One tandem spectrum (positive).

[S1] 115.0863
(80.0496; 1),
(83.0605; 1) "C4H7N2+",
(84.0809; 1),
(85.0394; 1) "C3H5N2O+",
(86.0600; 1) "C4H8NO+",
(87.0439; 3),
(87.0551; 1) "C3H7N2O+",
(87.0629; 1),
(87.0916; 1) "C4H11N2+",
(97.0395; 7),
(97.0758; 15) "C5H9N2+",
(98.0233; 2),
(98.0598; 5) "C5H8NO+",
(98.0789; 1),
(98.0962; 4),
(115.0863; 100) "precursor"
-> C5H11N2O+; most likely C5H10N2O as [M+H]+. No structure assigned. Eluted at 0.3 min.
Candidates for C5H10N2O [M+H]+, with the chance of each: 3-aminopiperidin-2-one, NC1CCCNC1=O, p=0.22; not listed, p=0.78

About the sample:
Sample origin: Homo sapiens
Instrument: Q Exactive
Sample: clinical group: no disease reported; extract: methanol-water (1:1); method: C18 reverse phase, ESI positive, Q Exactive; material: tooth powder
Data set: phase2 1000 teeth
Tags: Teeth, Stains
MassIVE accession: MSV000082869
